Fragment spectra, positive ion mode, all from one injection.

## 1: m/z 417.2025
strong (>30%): 72.0812 [C4H10N+] 236.1285 [C13H18NO3+ (C9H11NO3 lost)] 253.1551 [C13H21N2O3+ (C9H8O3 lost)]
medium (5-30%): 70.0655 [C4H8N+] 86.0966 [C5H12N+] 116.0709 [C5H10NO2+] 123.0442 [C7H7O2+] 165.0549 [C9H9O3+] 237.1321 254.1589 417.2026 [C22H29N2O6+ (precursor)]
weak (<5%): 55.0548 73.0845 84.0810 120.0809 121.0649 124.0476 130.0865 131.0858 132.1022 143.1183 145.1013 159.0919 166.0583 173.0963 191.1064 200.1399 235.1443 [C13H19N2O2+ (C9H10O4 lost)]
ID: C22H29N2O6+; most likely C22H28N2O6 as [M+H]+. No structure assigned. Likely class: Phenols. Retention 150 s.
Ranked candidates for C22H28N2O6 [M+H]+: O=C(CCc1ccc(O)c(O)c1)NCCCCNC(=O)CCc1ccc(O)c(O)c1 (in silico) (0.20) | O=C(CCc1ccc(O)cc1O)NCCCCNC(=O)CCc1ccc(O)cc1O (0.04) | other (0.76)

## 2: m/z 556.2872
strong (>30%): 70.0655 [C4H8N+] 86.0966 [C5H12N+] 120.0810 [C8H10N+] 180.1021 [C10H14NO2+] 221.1288 [C12H17N2O2+] 243.1708 [C12H23N2O3+] 265.1550 [C14H21N2O3+]
medium (5-30%): 72.0812 [C4H10N+] 74.0604 [C3H8NO+] 116.0707 [C5H10NO2+] 136.0759 [C8H10NO+] 152.0709 [C8H10NO2+] 169.1337 [C9H17N2O+] 187.1442 [C9H19N2O2+] 188.0919 [C8H14NO4+] 200.0918 [C9H14NO4+] 202.0825 [C7H12N3O4+] 215.1393 [C10H19N2O3+] 218.1030 [C9H16NO5+] 249.1237 [C13H17N2O3+] 251.1392 [C13H19N2O3+] 269.1496 [C13H21N2O4+] 279.1343 [C14H19N2O4+] 293.1501 [C15H21N2O4+] 293.1863 [C16H25N2O3+] 295.1659 [C15H23N2O4+] 301.1763 [C14H25N2O5+] 313.1759 [C15H25N2O5+]
ID: C26H42N3O10+; most likely C26H41N3O10 as [M+H]+. No structure assigned. Likely class: Carboxylic acids and derivatives. Retention 172 s.
Ranked candidates for C26H41N3O10 [M+H]+: COC(=O)C(Cc1ccccc1)NC(=O)C(CC(C)C)NC(=O)C(NCC(=O)C(O)C(O)C(O)CO)C(C)O (in silico) (0.17) | other (0.83)

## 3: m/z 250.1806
strong (>30%): 150.1280 [C10H16N+ (C5H8O2 lost)] 250.1805 [C15H24NO2+ (precursor)]
medium (5-30%): 55.0548 [C4H7+ (C11H17NO2 lost)] 59.0497 [C3H7O+ (C12H17NO lost)] 83.0494 [C5H7O+ (C10H17NO lost)] 101.0599 [C5H9O2+ (C10H15N lost)] 151.1312
weak (<5%): 71.0495 [C4H7O+ (C11H17NO lost)] 79.0545 81.0701 95.0857 [C7H11+ (C8H13NO2 lost)] 102.0631 105.0700 107.0857 109.0650 119.0857 121.0649 121.1014 123.0806 131.0857 135.0807 135.1171 136.0760 [C8H10NO+ (C7H14O lost)] 137.0964 145.1013 149.0962 191.1070 205.1702
ID: Ion formula C15H24NO2+; adduct and structure open. Retention 155 s.

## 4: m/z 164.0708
strong (>30%): 164.0708 [C9H10NO2+ (precursor)]
medium (5-30%): 105.0336 [C7H5O+ (C2H5NO lost)] 122.0602 [C7H8NO+ (C2H2O lost)]
weak (<5%): 55.0184 55.0548 [C4H7+ (C5H3NO2 lost)] 57.0704 79.0544 89.0599 91.0544 [C7H7+ (C2H3NO2 lost)] 93.0699 95.0492 101.0962 105.0700 106.0369 107.0857 110.0601 118.0652 119.0857 120.0809 121.1011 123.0634 123.0804 135.1169 136.0758 [C8H10NO+ (CO lost)] 146.0602 147.0807
ID: C9H10NO2+; most likely C9H9NO2 as [M+H]+. No structure assigned. Retention 147 s.

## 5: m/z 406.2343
strong (>30%): 86.0966 [C5H12N+] 169.1337 [C9H17N2O+] 213.1600 [C11H21N2O2+ (C10H11NO3 lost)]
medium (5-30%): 84.0810 [C5H10N+] 100.0758 [C5H10NO+] 112.1122 [C7H14N+] 126.1279 [C8H16N+] 127.0868 [C6H11N2O+] 197.1286 [C10H17N2O2+] 214.1635 241.1549 [C12H21N2O3+ (C9H11NO2 lost)]
weak (<5%): 56.0500 58.0657 69.0703 82.0653 84.0446 87.1000 101.0711 [C4H9N2O+] 109.1013 120.0809 124.1123 141.1388 142.1229 152.1072 166.0865 170.1370 242.1585 279.1706
ID: C21H32N3O5+; most likely C21H31N3O5 as [M+H]+. No structure assigned. Retention 182 s.

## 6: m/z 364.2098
strong (>30%): 346.1993 [C18H29NNaO4+ (H2O lost)] 364.2098 [C18H31NNaO5+ (precursor)]
medium (5-30%): 81.0702 [C6H9+] 99.0805 [C6H11O+] 121.0650 [C8H9O+] 233.1152 [C12H18NaO3+ (C6H13NO2 lost)] 251.1257 [C12H20NaO4+ (C6H11NO lost)] 347.2025
weak (<5%): 57.0704 [C4H9+] 67.0546 [C5H7+] 69.0702 [C5H9+] 71.0496 [C4H7O+] 93.0699 [C7H9+] 95.0856 [C7H11+] 105.0699 [C8H9+] 107.0855 [C8H11+] 109.0649 [C7H9O+] 119.0857 [C9H11+] 121.1014 123.0806 [C8H11O+] 133.1013 [C10H13+] 135.1168 [C10H15+] 137.0962 [C9H13O+] 145.1013 [C11H13+] 154.0839 [C6H13NNaO2+] 243.1131 275.2006 [C18H27O2+ (H4NNaO3 lost)] 293.2112 [C18H29O3+ (H2NNaO2 lost)]
ID: C18H31NNaO5+; most likely C18H31NO5 as [M+Na]+. No structure assigned. Retention 175 s.

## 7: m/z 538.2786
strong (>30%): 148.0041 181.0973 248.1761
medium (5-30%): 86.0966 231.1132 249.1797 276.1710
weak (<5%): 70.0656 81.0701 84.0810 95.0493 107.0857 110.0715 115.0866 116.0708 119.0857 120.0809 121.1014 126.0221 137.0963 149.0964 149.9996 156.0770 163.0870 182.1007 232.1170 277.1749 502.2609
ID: Unassigned. Retention 189 s.

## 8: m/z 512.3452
strong (>30%): 70.0655 [C4H8N+] 86.0966 [C5H12N+] 229.1550 [C11H21N2O3+]
medium (5-30%): 126.0221 143.1182 [C7H15N2O+] 171.1125 [C8H15N2O2+] 180.1019 [C10H14NO2+] 230.1586 335.2372
weak (<5%): 81.0701 [C6H9+] 93.0700 95.0857 [C7H11+] 107.0856 [C8H11+] 116.0707 120.0810 121.1013 133.1013 137.0963 145.1013 159.1169 163.1118 183.1499 199.1483 208.0641 235.1483 342.2391 [C17H32N3O4+ (C8H14N2O2 lost)] 353.2477 478.2624
ID: C25H46N5O6+; most likely C25H45N5O6 as [M+H]+. No structure assigned. Retention 186 s.

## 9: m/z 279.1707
strong (>30%): 86.0966 [C5H12N+ (C10H11NO3 lost)] 120.0809 [C8H10N+ (C7H13NO3 lost)]
medium (5-30%): 87.0999 166.0864 [C9H12NO2+ (C6H11NO lost)] 279.1705 [C15H23N2O3+ (precursor)]
weak (<5%): 121.0842 132.1021 163.0392 167.0898 233.1651
ID: Ion formula C15H23N2O3+; adduct and structure open. Likely class: Carboxylic acids and derivatives. Retention 149 s.

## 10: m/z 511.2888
strong (>30%): 70.0655 [C4H8N+] 86.0967 [C5H12N+] 89.0599 95.0858 [C7H11+] 126.0222 130.0654 [C9H8N+] 142.1594 [C9H20N+] 180.1022 [C10H14NO2+] 206.1178 [C12H16NO2+] 511.2889 [C26H40N4NaO5+ (precursor)]
medium (5-30%): 72.0811 [C4H10N+] 93.0700 [C7H9+] 95.0493 [C6H7O+] 97.0650 [C6H9O+] 105.0701 [C8H9+] 107.0493 [C7H7O+] 109.1014 [C8H13+] 116.0708 [C5H10NO2+] 120.0809 [C8H10N+] 121.0649 [C8H9O+] 121.1015 133.1014 [C10H13+] 135.1172 [C10H15+] 146.0602 [C9H8NO+] 159.1173 [C12H15+] 229.1552 [C11H21N2O3+] 301.1536 [C15H22N2NaO3+] 414.2373 [C21H33N3NaO4+ (C5H7NO lost)]
ID: C26H40N4NaO5+; most likely C26H40N4O5 as [M+Na]+. No structure assigned. Likely class: Polypeptides. This ion alone may not settle the call. Retention 182 s.

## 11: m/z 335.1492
strong (>30%): 123.0442 [C7H7O2+] 149.0599 [C9H9O2+ (C9H14O4 lost)] 175.0756 [C11H11O2+ (C7H12O4 lost)] 299.1281 [C18H19O4+ (2 H2O lost)]
medium (5-30%): 124.0475 125.0598 [C7H9O2+] 137.0599 [C8H9O2+ (C10H14O4 lost)] 143.1181 151.0755 [C9H11O2+ (C9H12O4 lost)] 163.0755 [C10H11O2+ (C8H12O4 lost)] 176.0785 189.0911 [C12H13O2+ (C6H10O4 lost)] 193.0861 [C11H13O3+ (C7H10O3 lost)] 300.1315
weak (<5%): 70.0655 72.0811 81.0701 84.0810 105.0700 120.0810 121.0650 123.0805 133.0649 150.0633 161.0599 [C10H9O2+ (C8H14O4 lost)] 164.0790 281.1174 318.1814
ID: C18H23O6+; most likely C18H22O6 as [M+H]+. No structure assigned. Retention 141 s.

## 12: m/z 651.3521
strong (>30%): 70.0655 [C4H8N+] 86.0966 [C5H12N+] 231.1131 [C13H15N2O2+] 248.1396 [C13H18N3O2+] 263.1393 [C14H19N2O3+] 276.1345 [C14H18N3O3+]
medium (5-30%): 84.0446 [C4H6NO+] 101.0711 [C4H9N2O+] 116.0707 [C5H10NO2+] 120.0809 [C8H10N+] 167.0705 [C9H11O3+] 186.0915 [C12H12NO+] 203.1180 [C12H15N2O+] 215.0704 [C13H11O3+] 230.1290 [C13H16N3O+] 249.1430 250.1438 258.1240 [C14H16N3O2+] 259.1081 [C14H15N2O3+] 264.1428 267.1706 [C14H23N2O3+] 326.1869 [C19H24N3O2+] 351.1232 [C21H19O5+] 369.1345 [C21H21O6+] 371.2079 372.1917 [C20H26N3O4+] 389.2187 [C20H29N4O4+] 390.2225
ID: C34H47N6O7+; most likely C34H46N6O7 as [M+H]+. No structure assigned. Likely class: Polypeptides. Retention 193 s.

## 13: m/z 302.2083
strong (>30%): 86.0966 [C5H12N+] 143.1181 [C7H15N2O+ (C7H13NO3 lost)]
medium (5-30%): 70.0655 [C4H8N+] 72.0811 [C4H10N+] 102.0551 132.1021 [C6H14NO2+ (C8H14N2O2 lost)] 144.1213 171.1129
weak (<5%): 67.0546 69.0703 75.0556 81.0701 87.1000 95.0856 105.0700 116.0708 [C5H10NO2+ (C9H18N2O2 lost)] 121.0650 123.1168 144.0656 146.1177 147.0807 163.0757 167.0705 172.1162 203.1396 [C9H19N2O3+ (C5H9NO lost)] 211.0966 239.0002 259.1078
ID: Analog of ValylIsoleucine (CCC(C)C(NC(=O)C(N)C(C)C)C(=O)O); mass difference +71.0371, +C3H5NO. (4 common, 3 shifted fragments) So [M+H]+ of C14H27N3O4. The scaffold is a hypothesis. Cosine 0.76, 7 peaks. Retention 151 s.

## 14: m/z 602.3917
strong (>30%): 70.0655 [C4H8N+] 86.0966 [C5H12N+] 263.1393 [C14H19N2O3+]
medium (5-30%): 114.0662 [C4H8N3O+] 116.0708 [C5H10NO2+] 120.0809 [C8H10N+] 137.0599 [C8H9O2+] 199.1806 [C11H23N2O+] 200.0918 [C9H14NO4+] 227.1757 [C12H23N2O2+] 251.1394 [C13H19N2O3+] 264.1429 313.1077 [C18H17O5+] 313.1759 [C15H25N2O5+] 376.2227 [C20H30N3O4+]
weak (<5%): 71.0689 72.0811 81.0701 87.1000 182.0813 210.0760 219.0656 228.0867 228.1790 293.1500 295.1656 [C15H23N2O4+] 323.1594 341.1711 [C16H25N2O6+]
ID: C32H52N5O6+; most likely C32H51N5O6 as [M+H]+. No structure assigned. Likely class: Polypeptides. Retention 204 s.

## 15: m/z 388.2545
strong (>30%): 86.0966 89.0599 [C4H9O2+] 133.0862 [C6H13O3+]
medium (5-30%): 70.0656 72.0812 74.0604 84.0810 87.0442 [C4H7O2+] 90.0633 116.0708 144.0659 161.0920 162.0551 [C9H8NO2+] 177.1124 [C8H17O4+] 201.1238 371.2279 [C16H35O9+ (NH3 lost)]
weak (<5%): 95.0493 95.0856 110.0714 114.0664 118.0863 121.0650 129.1023 132.1021 134.0895 173.1288 307.1449 340.8214
ID: Ion formula C16H38NO9+; adduct and structure open. Likely class: Organooxygen compounds. Retention 136 s.

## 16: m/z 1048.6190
strong (>30%): 126.0221 [C2H8NO3S+]
medium (5-30%): 70.0655 [C4H8N+] 159.1170 [C12H15+] 161.1327 [C12H17+] 337.2529 462.2683 [C26H40NO4S+] 480.2785 [C26H42NO5S+]
weak (<5%): 86.0966 [C5H12N+] 107.0858 118.0325 120.0809 147.1167 175.1482 177.0548 209.1323 241.1595 244.1422 320.7465 481.2801 619.0165 665.3471 726.4625 728.5117 884.5955 1002.6730 1033.3582
ID: Ion formula C52H94N3O14S2+; adduct and structure open. This ion alone may not settle the call. Retention 193 s.

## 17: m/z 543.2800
strong (>30%): 70.0655 [C4H8N+] 72.0812 [C4H10N+] 86.0967 [C5H12N+] 146.0603 [C9H8NO+] 162.0552 [C9H8NO2+]
medium (5-30%): 81.0338 [C5H5O+] 84.0446 [C4H6NO+] 84.0810 [C5H10N+] 116.0707 [C5H10NO2+] 120.0810 [C8H10N+] 127.0869 [C6H11N2O+] 143.1181 [C7H15N2O+] 144.0659 [C6H10NO3+] 174.0553 [C10H8NO2+] 177.0546 [C10H9O3+] 190.0502 [C10H8NO3+] 192.0655 [C10H10NO3+] 205.0864 [C12H13O3+] 206.1180 [C12H16NO2+] 208.0607 [C10H10NO4+] 213.1241 [C10H17N2O3+] 255.1323 [C10H20N2NaO4+] 273.1239 [C15H17N2O3+] 279.1338 [C14H19N2O4+] 352.1040 402.2007 [C19H29N3NaO5+ (C7H11NO2 lost)] 499.2536 [C24H36N4NaO6+ (C2H4O lost)] 543.2783 [C26H40N4NaO7+ (precursor)]
ID: C26H40N4NaO7+; most likely C26H40N4O7 as [M+Na]+. No structure assigned. Likely class: Carboxylic acids and derivatives. This ion alone may not settle the call. Retention 163 s.

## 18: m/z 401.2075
strong (>30%): 70.0656 [C4H8N+] 72.0812 [C4H10N+] 107.0493 [C7H7O+] 220.1336 [C13H18NO2+ (C9H11NO3 lost)] 236.1285 [C13H18NO3+ (C9H11NO2 lost)] 237.1601 [C13H21N2O2+ (C9H8O3 lost)] 253.1550 [C13H21N2O3+ (C9H8O2 lost)] 401.2075 [C22H29N2O5+ (precursor)]
medium (5-30%): 86.0966 [C5H12N+] 123.0442 [C7H7O2+] 143.1182 [C7H15N2O+] 149.0600 [C9H9O2+] 165.0549 [C9H9O3+] 218.1179 [C13H16NO2+ (C9H13NO3 lost)] 221.1371 222.0585 235.1444 [C13H19N2O2+ (C9H10O3 lost)] 237.1326 238.1636 254.1586 330.1526 356.1685 383.1966 [C22H27N2O4+ (H2O lost)]
weak (<5%): 73.0845 89.1075 116.0708 [C5H10NO2+] 159.0919 219.1491 [C13H19N2O+ (C9H10O4 lost)]
ID: C22H29N2O5+; most likely C22H28N2O5 as [M+H]+. No structure assigned. Likely class: Phenols. Retention 160 s.
Ranked candidates for C22H28N2O5 [M+H]+: O=C(CCc1ccc(O)cc1)NCCCCNC(=O)CCc1ccc(O)c(O)c1 (in silico) (0.21) | other (0.79)

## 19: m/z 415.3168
strong (>30%): 70.0656 [C4H8N+] 72.0812 [C4H10N+] 81.0701 [C6H9+] 240.1599 [C13H22NO3+ (C9H21NO2 lost)] 257.1863 [C13H25N2O3+ (C9H18O2 lost)] 361.2858 [C22H37N2O2+ (3 H2O lost)] 397.3068 [C22H41N2O4+ (H2O lost)]
medium (5-30%): 67.0547 [C5H7+] 69.0703 [C5H9+] 86.0966 [C5H12N+] 93.0701 [C7H9+] 95.0856 [C7H11+] 98.0603 [C5H8NO+] 105.0701 [C8H9+] 107.0856 [C8H11+] 109.1013 [C8H13+] 119.0857 [C9H11+] 121.1013 126.0220 131.0493 [C9H7O+] 133.1015 [C10H13+] 145.0649 [C10H9O+] 239.1758 [C13H23N2O2+ (C9H20O3 lost)] 255.1746 319.2248 343.2750 [C22H35N2O+ (H8O4 lost)] 379.2963 [C22H39N2O3+ (2 H2O lost)] 415.3177 [C22H43N2O5+ (precursor)]
ID: C22H43N2O5+; most likely C22H42N2O5 as [M+H]+. No structure assigned. Retention 192 s.

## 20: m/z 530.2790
strong (>30%): 126.0221 [C2H8NO3S+] 208.0641 [C7H14NO4S+]
medium (5-30%): 70.0655 [C4H8N+] 86.0966 [C5H12N+] 93.0701 [C7H9+] 95.0857 [C7H11+] 107.0493 [C7H7O+] 116.0708 [C5H10NO2+] 133.1013 [C10H13+] 146.0603 [C9H8NO+] 157.1015 [C12H13+] 159.1172 [C12H15+] 209.1328 [C16H17+] 227.1437 [C16H19O+] 268.1819 315.2106 [C24H27+] 323.2374 [C23H31O+] 333.2219 [C24H29O+ (C2H15NO7S lost)] 334.2253 335.2381 [C24H31O+ (C2H13NO7S lost)] 351.2323 [C24H31O2+ (C2H13NO6S lost)] 369.2430 [C24H33O3+ (C2H11NO5S lost)] 476.2487 [C26H38NO5S+ (3 H2O lost)]
weak (<5%): 81.0702 [C6H9+] 107.0856 [C8H11+] 109.1014 [C8H13+] 241.1587 [C17H21O+] 305.2265 [C23H29+]
ID: Ion formula C26H44NO8S+; adduct and structure open. Likely class: Steroids and steroid derivatives. Retention 181 s.
Ranked candidates for C26H43NO8S [M+H]+: CC(C=CC(=O)NCCS(=O)(=O)O)C1CCC2C3C(O)C(O)C4CC(O)CCC4(C)C3CC(O)C12C (0.14) | other (0.86)

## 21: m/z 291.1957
strong (>30%): 69.0703 [C5H9+] 79.0545 [C6H7+] 81.0701 [C6H9+] 93.0700 [C7H9+ (C11H18O3 lost)] 109.0650 [C7H9O+ (C11H18O2 lost)] 119.0857 [C9H11+ (C9H16O3 lost)] 121.1013 131.1294 133.1014 [C10H13+ (C8H14O3 lost)] 163.1120 [C11H15O+ (C7H12O2 lost)] 192.1022 291.1959 [C18H27O3+ (precursor)]
medium (5-30%): 67.0547 [C5H7+] 72.0812 91.0544 [C7H7+] 95.0858 [C7H11+ (C11H16O3 lost)] 97.0650 [C6H9O+ (C12H18O2 lost)] 105.0701 [C8H9+ (C10H18O3 lost)] 107.0494 [C7H7O+ (C11H20O2 lost)] 107.0856 [C8H11+ (C10H16O3 lost)] 121.0651 [C8H9O+ (C10H18O2 lost)] 123.0806 [C8H11O+ (C10H16O2 lost)] 131.0857 [C10H11+ (C8H16O3 lost)] 135.1170 [C10H15+ (C8H12O3 lost)] 145.1013 [C11H13+ (C7H14O3 lost)] 147.1170 [C11H15+ (C7H12O3 lost)] 149.0963 [C10H13O+ (C8H14O2 lost)] 273.1857 [C18H25O2+ (H2O lost)]
ID: Ion formula C18H27O3+; adduct and structure open. Retention 157 s.

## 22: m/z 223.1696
strong (>30%): 81.0701 [C6H9+ (C8H14O2 lost)] 95.0857 [C7H11+ (C7H12O2 lost)] 107.0857 [C8H11+ (C6H12O2 lost)] 109.1014 [C8H13+ (C6H10O2 lost)]
medium (5-30%): 58.0657 67.0547 [C5H7+ (C9H16O2 lost)] 79.0545 [C6H7+ (C8H16O2 lost)] 91.0544 [C7H7+ (C7H16O2 lost)] 93.0700 [C7H9+ (C7H14O2 lost)] 96.0890 113.9639 117.0700 [C9H9+ (C5H14O2 lost)] 119.0494 [C8H7O+ (C6H16O lost)] 121.0650 [C8H9O+ (C6H14O lost)] 121.1013 123.1170 [C9H15+ (C5H8O2 lost)] 141.9588 159.9695 163.1484 [C12H19+ (C2H4O2 lost)] 165.0549 177.1640 [C13H21+ (CH2O2 lost)] 187.1484 [C14H19+ (2 H2O lost)] 205.1590 [C14H21O+ (H2O lost)] 223.1696 [C14H23O2+ (precursor)]
weak (<5%): 123.0807 [C8H11O+ (C6H12O lost)] 161.1328 [C12H17+ (C2H6O2 lost)] 164.1517 178.1229
ID: Ion formula C14H23O2+; adduct and structure open. Retention 144 s.

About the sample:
Sample origin: Mus musculus
MS platform: Q Exactive
Study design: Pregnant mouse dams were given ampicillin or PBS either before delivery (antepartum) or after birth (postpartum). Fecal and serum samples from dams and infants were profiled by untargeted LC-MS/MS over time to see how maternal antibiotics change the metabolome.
Sample: material: feces; method: C18 positive mode DDA Q Exactive
Title: Maternal Infant Mouse Antibiotics
